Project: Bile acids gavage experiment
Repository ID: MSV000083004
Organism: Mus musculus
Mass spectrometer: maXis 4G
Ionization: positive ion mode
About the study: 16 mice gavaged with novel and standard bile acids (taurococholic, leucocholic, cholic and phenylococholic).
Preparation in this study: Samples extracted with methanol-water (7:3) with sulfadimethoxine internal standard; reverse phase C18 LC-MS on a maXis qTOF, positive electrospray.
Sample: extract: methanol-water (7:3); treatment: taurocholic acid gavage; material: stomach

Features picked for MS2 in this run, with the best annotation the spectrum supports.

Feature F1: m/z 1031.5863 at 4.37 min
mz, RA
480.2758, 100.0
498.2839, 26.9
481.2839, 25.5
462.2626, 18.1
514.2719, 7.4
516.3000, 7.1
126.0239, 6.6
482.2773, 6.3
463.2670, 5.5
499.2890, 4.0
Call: Ion formula C52H91N2O14S2+; adduct and structure open. Likely class: Steroids and steroid derivatives. Confidence 1.00.
Candidates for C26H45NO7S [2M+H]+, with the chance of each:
taurohyocholic acid, CC(CCC(=O)NCCS(=O)(=O)O)C1CCC2C3C(O)C(O)C4CC(O)CCC4(C)C3CCC12C 0.30
none of these 0.70

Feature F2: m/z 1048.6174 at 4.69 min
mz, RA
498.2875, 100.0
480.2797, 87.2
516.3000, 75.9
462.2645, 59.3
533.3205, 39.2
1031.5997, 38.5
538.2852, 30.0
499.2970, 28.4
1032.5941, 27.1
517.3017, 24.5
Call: Ion formula C52H94N3O14S2+; adduct and structure open. This ion alone may not settle the call. Confidence 0.92.

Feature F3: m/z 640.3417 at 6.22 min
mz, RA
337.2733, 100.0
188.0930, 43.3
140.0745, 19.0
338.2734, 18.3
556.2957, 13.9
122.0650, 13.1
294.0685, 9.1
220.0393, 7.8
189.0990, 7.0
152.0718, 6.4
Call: Likely formula C29H54NO12P ([M+H]+, ion C29H55NO12P+). Likely class: Glycerophospholipids. Confidence 0.95.
Candidates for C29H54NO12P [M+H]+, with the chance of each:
CCCCCC=CCC=CCCCCCCCC(=O)OCC(O)COP(=O)(O)OCCNCC1(O)OCC(O)C(O)C1O 0.44
CCCCCC=CCC=CCCCCCCCC(=O)OC(CO)COP(=O)(O)OCCNCC1(O)OCC(O)C(O)C1O 0.27
Hexosyl LPE 18:2, CCCCCC=CCC=CCCCCCCCC(=O)OC(CO)COP(=O)(O)OCCNC1OC(CO)C(O)C(O)C1O 0.06
none of these 0.23

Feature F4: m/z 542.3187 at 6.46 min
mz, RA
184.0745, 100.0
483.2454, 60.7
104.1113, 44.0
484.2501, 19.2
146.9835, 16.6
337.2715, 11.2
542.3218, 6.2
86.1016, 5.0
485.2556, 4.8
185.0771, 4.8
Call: Ion formula C26H50NNaO7P+; adduct and structure open. Confidence 0.97.

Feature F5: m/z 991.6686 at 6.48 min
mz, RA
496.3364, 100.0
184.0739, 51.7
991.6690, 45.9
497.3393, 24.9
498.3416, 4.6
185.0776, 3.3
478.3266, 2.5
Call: Ion formula C48H101N2O14P2+; adduct and structure open. Confidence 0.98.

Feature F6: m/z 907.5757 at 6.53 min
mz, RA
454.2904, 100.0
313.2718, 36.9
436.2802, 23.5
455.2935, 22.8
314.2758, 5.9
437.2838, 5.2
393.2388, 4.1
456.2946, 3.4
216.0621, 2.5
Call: Ion formula C42H89N2O14P2+; adduct and structure open. Confidence 1.00.

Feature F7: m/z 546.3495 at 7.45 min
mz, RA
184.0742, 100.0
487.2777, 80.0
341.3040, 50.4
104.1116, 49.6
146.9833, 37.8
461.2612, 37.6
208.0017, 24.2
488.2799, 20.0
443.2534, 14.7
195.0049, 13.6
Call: Fragment formulas: 487.2777 C23H45NaO7P+, 443.2534 C21H41NaO6P+, 341.3040 C21H41O3+. Ion formula C26H54NNaO7P+; adduct and structure open. Likely class: Glycerophospholipids. Confidence 1.00.

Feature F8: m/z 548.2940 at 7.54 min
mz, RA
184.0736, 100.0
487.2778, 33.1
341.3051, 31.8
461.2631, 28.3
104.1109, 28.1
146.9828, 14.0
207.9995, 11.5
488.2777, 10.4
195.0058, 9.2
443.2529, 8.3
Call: Ion formula C24H48NNaO9P+; adduct and structure open. Likely class: Glycerophospholipids. Confidence 1.00.

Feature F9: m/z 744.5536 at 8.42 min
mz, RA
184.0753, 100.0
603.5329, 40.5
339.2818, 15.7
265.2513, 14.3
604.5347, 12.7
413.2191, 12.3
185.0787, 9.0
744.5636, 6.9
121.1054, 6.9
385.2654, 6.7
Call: Precursor ion composition C41H79NO8P+; no structure assigned.

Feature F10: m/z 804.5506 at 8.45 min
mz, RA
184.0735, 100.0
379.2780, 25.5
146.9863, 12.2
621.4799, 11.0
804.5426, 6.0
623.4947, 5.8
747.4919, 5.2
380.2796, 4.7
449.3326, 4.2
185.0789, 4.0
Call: [M+H]+ of PC 38:7, C46H78NO8P. Confidence 0.93.

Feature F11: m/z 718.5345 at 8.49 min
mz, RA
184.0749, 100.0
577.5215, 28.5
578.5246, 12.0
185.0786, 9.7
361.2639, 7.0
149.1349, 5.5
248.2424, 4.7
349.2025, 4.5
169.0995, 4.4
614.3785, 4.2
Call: Main product ions: 577.5215 C37H69O4+, 349.2025 C20H29O5+, 169.0995 C6H18O3P+. Level 4: C39H77NO8P+.

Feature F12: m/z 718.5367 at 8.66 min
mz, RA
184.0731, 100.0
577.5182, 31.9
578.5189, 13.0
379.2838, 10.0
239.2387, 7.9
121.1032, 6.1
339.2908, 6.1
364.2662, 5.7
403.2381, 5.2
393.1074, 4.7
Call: Formula only (level 4): ion C39H77NO8P+; adduct uncertain.

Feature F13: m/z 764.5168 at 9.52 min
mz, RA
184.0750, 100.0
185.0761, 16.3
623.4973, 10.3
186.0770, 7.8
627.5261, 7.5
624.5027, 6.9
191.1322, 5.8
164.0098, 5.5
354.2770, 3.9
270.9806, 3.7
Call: Ion formula C43H75NO8P+; adduct and structure open. Confidence 0.99.
